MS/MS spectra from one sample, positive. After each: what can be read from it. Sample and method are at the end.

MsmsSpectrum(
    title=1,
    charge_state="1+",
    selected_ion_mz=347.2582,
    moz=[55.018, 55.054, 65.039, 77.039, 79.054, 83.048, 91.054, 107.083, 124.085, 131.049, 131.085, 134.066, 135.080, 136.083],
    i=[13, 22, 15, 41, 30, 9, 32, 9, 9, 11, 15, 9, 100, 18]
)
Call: The ion is C22H35O3+. RT = 330 s.
Annotated peaks: 55.018 C3H3O+ | 55.054 C4H7+ | 65.039 C5H5+ | 77.039 C6H5+ | 79.054 C6H7+ | 91.054 C7H7+ | 131.049 C9H7O+ | 131.085 C10H11+ | 135.080 C9H11O+

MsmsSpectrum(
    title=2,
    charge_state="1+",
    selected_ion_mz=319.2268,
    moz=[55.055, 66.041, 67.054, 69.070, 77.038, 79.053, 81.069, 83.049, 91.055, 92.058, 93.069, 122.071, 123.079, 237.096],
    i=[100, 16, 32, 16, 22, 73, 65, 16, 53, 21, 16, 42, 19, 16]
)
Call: The ion is C20H31O3+. RT = 365 s.
Annotated peaks: 55.055 C4H7+ | 67.054 C5H7+ | 69.070 C5H9+ | 77.038 C6H5+ | 79.053 C6H7+ | 83.049 C5H7O+ | 91.055 C7H7+ | 93.069 C7H9+

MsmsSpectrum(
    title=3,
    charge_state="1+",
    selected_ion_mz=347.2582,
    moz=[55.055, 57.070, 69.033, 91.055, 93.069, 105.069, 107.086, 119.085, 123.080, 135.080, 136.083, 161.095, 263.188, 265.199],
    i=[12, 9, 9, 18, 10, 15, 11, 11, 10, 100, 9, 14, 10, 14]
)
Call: The ion is C22H35O3+. RT = 388 s.
Annotated peaks: 55.055 C4H7+ | 57.070 C4H9+ | 69.033 C4H5O+ | 91.055 C7H7+ | 93.069 C7H9+ | 105.069 C8H9+ | 107.086 C8H11+ | 119.085 C9H11+ | 123.080 C8H11O+ | 135.080 C9H11O+ | 161.095 C11H13O+

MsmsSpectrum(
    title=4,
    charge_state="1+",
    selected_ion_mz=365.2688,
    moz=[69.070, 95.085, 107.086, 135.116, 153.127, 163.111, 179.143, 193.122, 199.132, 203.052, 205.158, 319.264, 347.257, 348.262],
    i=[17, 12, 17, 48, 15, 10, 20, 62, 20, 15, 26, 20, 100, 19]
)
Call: The ion is C22H37O4+. RT = 366 s.
Annotated peaks: 69.070 C5H9+ | 95.085 C7H11+ | 107.086 C8H11+ | 135.116 C10H15+ | 153.127 C10H17O+ | 179.143 C12H19O+ | 193.122 C12H17O2+ | 199.132 C11H19O3+ | 205.158 C14H21O+ | 319.264 C21H35O2+ loss of CH2O2 | 347.257 C22H35O3+ loss of H2O

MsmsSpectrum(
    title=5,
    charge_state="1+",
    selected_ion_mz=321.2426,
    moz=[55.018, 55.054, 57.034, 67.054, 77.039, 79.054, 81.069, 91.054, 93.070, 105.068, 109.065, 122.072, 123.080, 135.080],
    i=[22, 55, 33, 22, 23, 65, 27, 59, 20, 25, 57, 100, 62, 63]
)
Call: Ion C20H33O3+, likely [M+H]+ of C20H32O3; structure open. RT = 371 s.
Annotated peaks: 55.018 C3H3O+ | 55.054 C4H7+ | 57.034 C3H5O+ | 67.054 C5H7+ | 77.039 C6H5+ | 79.054 C6H7+ | 81.069 C6H9+ | 91.054 C7H7+ | 93.070 C7H9+ | 109.065 C7H9O+ | 122.072 C8H10O+• | 123.080 C8H11O+ | 135.080 C9H11O+

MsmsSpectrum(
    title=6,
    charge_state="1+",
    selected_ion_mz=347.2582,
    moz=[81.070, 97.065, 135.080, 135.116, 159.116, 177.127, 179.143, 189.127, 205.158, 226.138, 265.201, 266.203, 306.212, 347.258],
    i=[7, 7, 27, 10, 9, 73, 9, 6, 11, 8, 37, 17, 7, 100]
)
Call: The ion is C22H35O3+. RT = 387 s.
Annotated peaks: 81.070 C6H9+ | 97.065 C6H9O+ | 135.080 C9H11O+ | 135.116 C10H15+ | 159.116 C12H15+ | 177.127 C12H17O+ | 179.143 C12H19O+ | 189.127 C13H17O+ | 205.158 C14H21O+ | 347.258 precursor

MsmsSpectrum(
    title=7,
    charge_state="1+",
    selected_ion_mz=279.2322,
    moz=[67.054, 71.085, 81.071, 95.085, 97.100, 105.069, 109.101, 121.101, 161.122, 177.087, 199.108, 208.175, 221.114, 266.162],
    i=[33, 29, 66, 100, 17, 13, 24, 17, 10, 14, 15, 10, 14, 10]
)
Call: The ion is C18H31O2+. RT = 358 s.
Annotated peaks: 67.054 C5H7+ | 71.085 C5H11+ | 81.071 C6H9+ | 95.085 C7H11+ | 105.069 C8H9+ | 109.101 C8H13+ | 121.101 C9H13+

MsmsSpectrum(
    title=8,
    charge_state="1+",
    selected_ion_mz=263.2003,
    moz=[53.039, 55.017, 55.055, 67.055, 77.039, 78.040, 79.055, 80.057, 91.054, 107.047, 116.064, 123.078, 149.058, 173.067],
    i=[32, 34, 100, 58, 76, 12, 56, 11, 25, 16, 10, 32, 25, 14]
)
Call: The ion is C17H27O2+. RT = 359 s.
Annotated peaks: 53.039 C4H5+ | 55.017 C3H3O+ | 55.055 C4H7+ | 67.055 C5H7+ | 77.039 C6H5+ | 79.055 C6H7+ | 91.054 C7H7+

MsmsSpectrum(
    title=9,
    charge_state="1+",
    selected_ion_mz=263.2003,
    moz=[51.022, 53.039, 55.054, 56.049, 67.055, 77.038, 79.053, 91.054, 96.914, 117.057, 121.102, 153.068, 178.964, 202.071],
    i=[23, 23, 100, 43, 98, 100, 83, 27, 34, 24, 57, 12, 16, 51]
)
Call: The ion is C17H27O2+. RT = 360 s.
Annotated peaks: 53.039 C4H5+ | 55.054 C4H7+ | 67.055 C5H7+ | 77.038 C6H5+ | 79.053 C6H7+ | 91.054 C7H7+

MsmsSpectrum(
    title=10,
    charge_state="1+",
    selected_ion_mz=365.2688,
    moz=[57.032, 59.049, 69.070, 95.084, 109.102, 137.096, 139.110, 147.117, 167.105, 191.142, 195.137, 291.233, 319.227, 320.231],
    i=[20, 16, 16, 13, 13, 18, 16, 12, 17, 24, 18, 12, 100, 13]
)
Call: The ion is C22H37O4+. RT = 339 s.
Chance of each structure: misoprostol, CCCCC(C)(O)CC=CC1C(O)CC(=O)C1CCCCCCC(=O)OC as [M+H-H2O]+ 0.30 | CCCCCCC#CC1C(O)CC(=O)C1CCCCCCC(=O)OCC as [M+H]+ 0.04 | none of these 0.66
Annotated peaks: 57.032 C3H5O+ | 59.049 C3H7O+ | 69.070 C5H9+ | 137.096 C9H13O+ | 147.117 C11H15+ | 191.142 C13H19O+ | 195.137 C12H19O2+ | 291.233 C19H31O2+ loss of C3H6O2 | 319.227 C20H31O3+ loss of C2H6O

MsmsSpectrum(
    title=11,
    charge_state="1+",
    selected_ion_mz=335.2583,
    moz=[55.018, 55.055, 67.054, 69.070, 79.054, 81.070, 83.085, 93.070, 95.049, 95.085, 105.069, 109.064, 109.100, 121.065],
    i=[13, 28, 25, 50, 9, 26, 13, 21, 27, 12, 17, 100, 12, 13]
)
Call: The ion is C21H35O3+. RT = 386 s.
Annotated peaks: 55.018 C3H3O+ | 55.055 C4H7+ | 67.054 C5H7+ | 69.070 C5H9+ | 79.054 C6H7+ | 81.070 C6H9+ | 83.085 C6H11+ | 93.070 C7H9+ | 95.049 C6H7O+ | 95.085 C7H11+ | 105.069 C8H9+ | 109.064 C7H9O+ | 109.100 C8H13+ | 121.065 C8H9O+

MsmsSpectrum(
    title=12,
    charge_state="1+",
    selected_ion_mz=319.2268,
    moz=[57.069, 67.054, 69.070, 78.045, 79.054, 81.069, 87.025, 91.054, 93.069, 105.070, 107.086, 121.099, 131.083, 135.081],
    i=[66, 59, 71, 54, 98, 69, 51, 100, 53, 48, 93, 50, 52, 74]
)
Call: The ion is C20H31O3+. RT = 360 s.
Annotated peaks: 57.069 C4H9+ | 67.054 C5H7+ | 69.070 C5H9+ | 79.054 C6H7+ | 81.069 C6H9+ | 91.054 C7H7+ | 105.070 C8H9+ | 107.086 C8H11+ | 135.081 C9H11O+

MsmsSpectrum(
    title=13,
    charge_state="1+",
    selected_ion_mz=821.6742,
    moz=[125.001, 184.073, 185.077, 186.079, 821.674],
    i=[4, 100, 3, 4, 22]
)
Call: The ion is C45H94N2O8P+. Class: Glycerophospholipids. RT = 361 s.
Annotated peaks: 184.073 C5H15NO4P+ | 821.674 precursor

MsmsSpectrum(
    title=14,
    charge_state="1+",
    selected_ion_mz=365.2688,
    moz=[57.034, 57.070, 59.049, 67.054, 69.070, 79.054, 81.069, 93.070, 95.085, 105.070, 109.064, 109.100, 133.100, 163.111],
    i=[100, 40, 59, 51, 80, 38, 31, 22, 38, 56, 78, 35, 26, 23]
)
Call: Ion C22H37O4+, likely [M+H]+ of C22H36O4; structure open. RT = 339 s.
Annotated peaks: 57.034 C3H5O+ | 57.070 C4H9+ | 59.049 C3H7O+ | 67.054 C5H7+ | 69.070 C5H9+ | 79.054 C6H7+ | 81.069 C6H9+ | 93.070 C7H9+ | 95.085 C7H11+ | 105.070 C8H9+ | 109.064 C7H9O+ | 163.111 C11H15O+

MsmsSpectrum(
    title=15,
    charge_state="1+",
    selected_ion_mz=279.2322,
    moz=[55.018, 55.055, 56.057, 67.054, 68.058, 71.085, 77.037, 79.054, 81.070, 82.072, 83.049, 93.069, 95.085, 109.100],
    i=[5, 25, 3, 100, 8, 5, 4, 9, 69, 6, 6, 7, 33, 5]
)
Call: The ion is C18H31O2+. Class: Fatty Acyls. RT = 349 s.
Annotated peaks: 55.018 C3H3O+ | 55.055 C4H7+ | 67.054 C5H7+ | 71.085 C5H11+ | 79.054 C6H7+ | 81.070 C6H9+ | 83.049 C5H7O+ | 93.069 C7H9+ | 95.085 C7H11+ | 109.100 C8H13+

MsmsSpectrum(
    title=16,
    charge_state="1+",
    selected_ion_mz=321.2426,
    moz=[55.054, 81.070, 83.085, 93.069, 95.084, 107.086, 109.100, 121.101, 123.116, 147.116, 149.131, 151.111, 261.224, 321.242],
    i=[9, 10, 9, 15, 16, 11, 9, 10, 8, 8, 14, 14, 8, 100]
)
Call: The ion is C20H33O3+. RT = 337 s.
Annotated peaks: 55.054 C4H7+ | 81.070 C6H9+ | 83.085 C6H11+ | 93.069 C7H9+ | 95.084 C7H11+ | 107.086 C8H11+ | 121.101 C9H13+ | 123.116 C9H15+ | 147.116 C11H15+ | 151.111 C10H15O+ | 321.242 precursor

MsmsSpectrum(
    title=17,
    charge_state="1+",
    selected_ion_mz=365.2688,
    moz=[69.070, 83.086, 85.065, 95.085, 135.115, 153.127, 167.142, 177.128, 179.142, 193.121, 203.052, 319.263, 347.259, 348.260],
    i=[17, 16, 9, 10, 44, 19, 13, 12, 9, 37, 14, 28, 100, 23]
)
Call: The ion is C22H37O4+. RT = 367 s.
Chance of each structure for C22H36O4 [M+H]+: 2-[(Z)-hexadec-10-enoyl]-3,4-dihydroxycyclohex-2-en-1-one, CCCCCC=CCCCCCCCCC(=O)C1=C(O)C(O)CCC1=O 0.10 | 2-[(E)-hexadec-14-enoyl]-3,6-dihydroxycyclohex-2-en-1-one, CC=CCCCCCCCCCCCCC(=O)C1=C(O)CCC(O)C1=O 0.04 | CCCCCC=CCCCCCCCCC(=O)C1=C(O)CCC(O)C1=O 0.03 | none of these 0.83
Annotated peaks: 69.070 C5H9+ | 83.086 C6H11+ | 85.065 C5H9O+ | 95.085 C7H11+ | 153.127 C10H17O+ | 177.128 C12H17O+ | 179.142 C12H19O+ | 193.121 C12H17O2+ | 319.263 C21H35O2+ loss of CH2O2 | 347.259 C22H35O3+ loss of H2O

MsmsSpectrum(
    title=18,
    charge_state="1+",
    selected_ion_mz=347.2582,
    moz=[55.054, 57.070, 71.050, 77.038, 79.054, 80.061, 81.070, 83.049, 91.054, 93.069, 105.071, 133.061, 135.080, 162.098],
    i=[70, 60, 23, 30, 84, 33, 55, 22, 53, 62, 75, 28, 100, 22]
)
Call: The ion is C22H35O3+. RT = 370 s.
Annotated peaks: 55.054 C4H7+ | 57.070 C4H9+ | 71.050 C4H7O+ | 77.038 C6H5+ | 79.054 C6H7+ | 81.070 C6H9+ | 83.049 C5H7O+ | 91.054 C7H7+ | 93.069 C7H9+ | 135.080 C9H11O+

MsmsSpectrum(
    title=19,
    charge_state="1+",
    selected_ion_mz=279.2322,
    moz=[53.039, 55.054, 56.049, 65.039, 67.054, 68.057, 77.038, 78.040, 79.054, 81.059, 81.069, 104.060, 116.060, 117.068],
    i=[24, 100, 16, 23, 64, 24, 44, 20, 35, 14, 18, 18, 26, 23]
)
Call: The ion is C18H31O2+. RT = 358 s.
Annotated peaks: 53.039 C4H5+ | 55.054 C4H7+ | 65.039 C5H5+ | 67.054 C5H7+ | 77.038 C6H5+ | 79.054 C6H7+ | 81.069 C6H9+

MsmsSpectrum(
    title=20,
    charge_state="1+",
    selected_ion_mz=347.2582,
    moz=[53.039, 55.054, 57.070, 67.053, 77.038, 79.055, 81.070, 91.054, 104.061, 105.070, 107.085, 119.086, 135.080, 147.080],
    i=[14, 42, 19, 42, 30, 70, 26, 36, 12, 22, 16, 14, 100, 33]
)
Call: The ion is C22H35O3+. RT = 331 s.
Annotated peaks: 53.039 C4H5+ | 55.054 C4H7+ | 57.070 C4H9+ | 67.053 C5H7+ | 77.038 C6H5+ | 79.055 C6H7+ | 81.070 C6H9+ | 91.054 C7H7+ | 104.061 C8H8+• | 105.070 C8H9+ | 107.085 C8H11+ | 119.086 C9H11+ | 135.080 C9H11O+ | 147.080 C10H11O+

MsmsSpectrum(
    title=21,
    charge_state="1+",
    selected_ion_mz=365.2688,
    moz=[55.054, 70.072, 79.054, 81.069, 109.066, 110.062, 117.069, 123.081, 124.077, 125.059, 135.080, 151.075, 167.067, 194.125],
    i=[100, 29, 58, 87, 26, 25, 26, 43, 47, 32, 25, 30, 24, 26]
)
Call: The ion is C22H37O4+. RT = 363 s.
Chance of each structure: misoprostol, CCCCC(C)(O)CC=CC1C(O)CC(=O)C1CCCCCCC(=O)OC as [M+H-H2O]+ 0.24 | CCCCCC1=CCC2C(CC(=O)C2CCCCCCC(=O)OCC)O1 as [M+H]+ 0.03 | none of these 0.73
Annotated peaks: 55.054 C4H7+ | 79.054 C6H7+ | 81.069 C6H9+ | 117.069 C9H9+ | 123.081 C8H11O+ | 135.080 C9H11O+ | 151.075 C9H11O2+

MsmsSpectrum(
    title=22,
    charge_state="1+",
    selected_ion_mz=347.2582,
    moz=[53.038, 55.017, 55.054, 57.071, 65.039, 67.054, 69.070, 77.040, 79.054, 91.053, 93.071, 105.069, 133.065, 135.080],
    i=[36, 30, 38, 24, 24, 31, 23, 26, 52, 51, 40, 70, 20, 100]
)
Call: Ion C22H35O3+, likely [M+H]+ of C22H34O3; structure open. RT = 333 s.
Annotated peaks: 53.038 C4H5+ | 55.017 C3H3O+ | 55.054 C4H7+ | 57.071 C4H9+ | 65.039 C5H5+ | 67.054 C5H7+ | 69.070 C5H9+ | 79.054 C6H7+ | 105.069 C8H9+ | 133.065 C9H9O+ | 135.080 C9H11O+

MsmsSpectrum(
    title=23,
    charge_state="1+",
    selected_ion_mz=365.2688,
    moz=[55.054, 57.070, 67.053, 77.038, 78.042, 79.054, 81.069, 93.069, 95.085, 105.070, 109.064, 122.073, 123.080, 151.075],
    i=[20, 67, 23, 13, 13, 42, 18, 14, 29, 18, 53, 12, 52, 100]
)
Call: Ion C22H37O4+, likely [M+H]+ of C22H36O4; structure open. RT = 357 s.
Annotated peaks: 55.054 C4H7+ | 57.070 C4H9+ | 67.053 C5H7+ | 77.038 C6H5+ | 79.054 C6H7+ | 81.069 C6H9+ | 93.069 C7H9+ | 95.085 C7H11+ | 105.070 C8H9+ | 109.064 C7H9O+ | 122.073 C8H10O+• | 123.080 C8H11O+ | 151.075 C9H11O2+

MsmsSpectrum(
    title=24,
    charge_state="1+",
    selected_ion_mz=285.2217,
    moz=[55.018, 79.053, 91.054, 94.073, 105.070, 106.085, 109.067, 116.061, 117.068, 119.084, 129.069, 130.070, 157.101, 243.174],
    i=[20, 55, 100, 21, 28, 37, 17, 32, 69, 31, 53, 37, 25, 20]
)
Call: The ion is C20H29O+. RT = 349 s.
Annotated peaks: 55.018 C3H3O+ | 79.053 C6H7+ | 91.054 C7H7+ | 105.070 C8H9+ | 129.069 C10H9+ | 157.101 C12H13+ | 243.174 C17H23O+ loss of C3H6

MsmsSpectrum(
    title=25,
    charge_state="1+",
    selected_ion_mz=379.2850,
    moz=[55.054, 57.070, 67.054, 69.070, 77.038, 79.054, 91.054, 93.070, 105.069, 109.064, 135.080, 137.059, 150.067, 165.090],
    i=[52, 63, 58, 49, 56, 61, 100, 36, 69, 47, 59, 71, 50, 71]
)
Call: Ion C23H39O4+, likely [M+H]+ of C23H38O4; structure open. RT = 369 s.
Annotated peaks: 55.054 C4H7+ | 57.070 C4H9+ | 67.054 C5H7+ | 69.070 C5H9+ | 77.038 C6H5+ | 79.054 C6H7+ | 91.054 C7H7+ | 93.070 C7H9+ | 105.069 C8H9+ | 109.064 C7H9O+ | 135.080 C9H11O+ | 137.059 C8H9O2+ | 150.067 C9H10O2+• | 165.090 C10H13O2+

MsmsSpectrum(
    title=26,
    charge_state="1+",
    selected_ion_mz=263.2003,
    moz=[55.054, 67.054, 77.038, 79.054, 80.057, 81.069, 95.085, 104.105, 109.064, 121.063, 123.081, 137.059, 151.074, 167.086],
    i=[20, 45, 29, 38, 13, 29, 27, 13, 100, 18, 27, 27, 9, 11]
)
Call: The ion is C17H27O2+. RT = 359 s.
Annotated peaks: 55.054 C4H7+ | 67.054 C5H7+ | 77.038 C6H5+ | 79.054 C6H7+ | 81.069 C6H9+ | 95.085 C7H11+ | 109.064 C7H9O+ | 123.081 C8H11O+ | 137.059 C8H9O2+ | 151.074 C9H11O2+

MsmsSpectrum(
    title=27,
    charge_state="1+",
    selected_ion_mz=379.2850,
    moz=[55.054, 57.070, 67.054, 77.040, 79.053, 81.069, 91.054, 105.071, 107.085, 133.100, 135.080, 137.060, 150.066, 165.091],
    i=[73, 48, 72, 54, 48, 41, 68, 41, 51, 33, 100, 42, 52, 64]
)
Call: Ion C23H39O4+, likely [M+H]+ of C23H38O4; structure open. RT = 371 s.
Annotated peaks: 55.054 C4H7+ | 57.070 C4H9+ | 67.054 C5H7+ | 79.053 C6H7+ | 81.069 C6H9+ | 91.054 C7H7+ | 105.071 C8H9+ | 107.085 C8H11+ | 133.100 C10H13+ | 135.080 C9H11O+ | 137.060 C8H9O2+ | 165.091 C10H13O2+

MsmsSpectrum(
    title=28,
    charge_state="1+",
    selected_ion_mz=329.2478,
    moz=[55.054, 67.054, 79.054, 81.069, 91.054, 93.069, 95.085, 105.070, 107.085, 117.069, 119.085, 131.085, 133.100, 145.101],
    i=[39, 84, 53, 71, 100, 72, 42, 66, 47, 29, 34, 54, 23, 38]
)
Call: The ion is C22H33O2+. Class: Fatty Acyls. RT = 385 s.
Annotated peaks: 55.054 C4H7+ | 67.054 C5H7+ | 79.054 C6H7+ | 81.069 C6H9+ | 91.054 C7H7+ | 93.069 C7H9+ | 95.085 C7H11+ | 105.070 C8H9+ | 107.085 C8H11+ | 119.085 C9H11+ | 131.085 C10H11+ | 133.100 C10H13+ | 145.101 C11H13+

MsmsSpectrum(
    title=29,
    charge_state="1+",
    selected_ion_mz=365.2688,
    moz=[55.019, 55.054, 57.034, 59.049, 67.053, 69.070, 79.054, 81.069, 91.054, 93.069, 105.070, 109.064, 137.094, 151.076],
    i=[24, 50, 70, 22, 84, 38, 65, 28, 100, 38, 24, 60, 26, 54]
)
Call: The ion is C22H37O4+. RT = 339 s.
Annotated peaks: 55.019 C3H3O+ | 55.054 C4H7+ | 57.034 C3H5O+ | 59.049 C3H7O+ | 69.070 C5H9+ | 79.054 C6H7+ | 81.069 C6H9+ | 91.054 C7H7+ | 105.070 C8H9+ | 109.064 C7H9O+ | 151.076 C9H11O2+

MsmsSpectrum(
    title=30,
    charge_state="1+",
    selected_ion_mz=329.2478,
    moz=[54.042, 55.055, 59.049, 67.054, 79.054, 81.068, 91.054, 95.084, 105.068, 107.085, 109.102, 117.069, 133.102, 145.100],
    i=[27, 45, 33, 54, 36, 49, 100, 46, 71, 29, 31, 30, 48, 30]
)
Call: The ion is C22H33O2+. RT = 387 s.
Annotated peaks: 55.055 C4H7+ | 59.049 C3H7O+ | 67.054 C5H7+ | 79.054 C6H7+ | 91.054 C7H7+ | 95.084 C7H11+ | 107.085 C8H11+ | 109.102 C8H13+ | 117.069 C9H9+ | 133.102 C10H13+ | 145.100 C11H13+

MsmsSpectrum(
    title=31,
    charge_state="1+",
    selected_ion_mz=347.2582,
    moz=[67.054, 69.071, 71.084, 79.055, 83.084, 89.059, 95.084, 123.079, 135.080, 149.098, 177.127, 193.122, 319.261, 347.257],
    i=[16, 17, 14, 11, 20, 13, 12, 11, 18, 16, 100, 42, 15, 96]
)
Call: The ion is C22H35O3+. RT = 366 s.
Chance of each structure for C22H38O5 [M+H-2H2O]+: misoprostol, CCCCC(C)(O)CC=CC1C(O)CC(=O)C1CCCCCCC(=O)OC 0.09 | none of these 0.91
Annotated peaks: 67.054 C5H7+ | 69.071 C5H9+ | 79.055 C6H7+ | 135.080 C9H11O+ | 177.127 C12H17O+ | 193.122 C12H17O2+ | 347.257 precursor

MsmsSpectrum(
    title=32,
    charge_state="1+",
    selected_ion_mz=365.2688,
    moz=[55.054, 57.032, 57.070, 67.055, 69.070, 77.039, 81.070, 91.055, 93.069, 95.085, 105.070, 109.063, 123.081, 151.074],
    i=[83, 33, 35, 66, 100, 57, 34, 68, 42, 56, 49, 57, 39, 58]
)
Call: Ion C22H37O4+, likely [M+H]+ of C22H36O4; structure open. RT = 340 s.
Chance of each structure: misoprostol, CCCCC(C)(O)CC=CC1C(O)CC(=O)C1CCCCCCC(=O)OC as [M+H-H2O]+ 0.12 | 16,16-dimethyl Prostaglandin A1, CCCCC(C)(C)C(O)C=CC1C=CC(=O)C1CCCCCCC(=O)O as [M+H]+ 0.03 | none of these 0.85
Annotated peaks: 55.054 C4H7+ | 57.070 C4H9+ | 67.055 C5H7+ | 69.070 C5H9+ | 77.039 C6H5+ | 81.070 C6H9+ | 91.055 C7H7+ | 93.069 C7H9+ | 95.085 C7H11+ | 105.070 C8H9+ | 123.081 C8H11O+

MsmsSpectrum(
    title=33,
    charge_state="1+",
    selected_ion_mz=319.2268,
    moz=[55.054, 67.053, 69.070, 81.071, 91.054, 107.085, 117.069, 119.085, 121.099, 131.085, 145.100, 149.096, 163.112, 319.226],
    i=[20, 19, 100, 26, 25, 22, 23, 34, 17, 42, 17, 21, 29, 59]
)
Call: The ion is C20H31O3+. RT = 357 s.
Annotated peaks: 55.054 C4H7+ | 67.053 C5H7+ | 69.070 C5H9+ | 81.071 C6H9+ | 91.054 C7H7+ | 107.085 C8H11+ | 119.085 C9H11+ | 131.085 C10H11+ | 149.096 C10H13O+ | 163.112 C11H15O+ | 319.226 precursor

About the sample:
Organism or sample type: Tunicata
Acquired on: 6545 Q-TOF LC/MS
Preparation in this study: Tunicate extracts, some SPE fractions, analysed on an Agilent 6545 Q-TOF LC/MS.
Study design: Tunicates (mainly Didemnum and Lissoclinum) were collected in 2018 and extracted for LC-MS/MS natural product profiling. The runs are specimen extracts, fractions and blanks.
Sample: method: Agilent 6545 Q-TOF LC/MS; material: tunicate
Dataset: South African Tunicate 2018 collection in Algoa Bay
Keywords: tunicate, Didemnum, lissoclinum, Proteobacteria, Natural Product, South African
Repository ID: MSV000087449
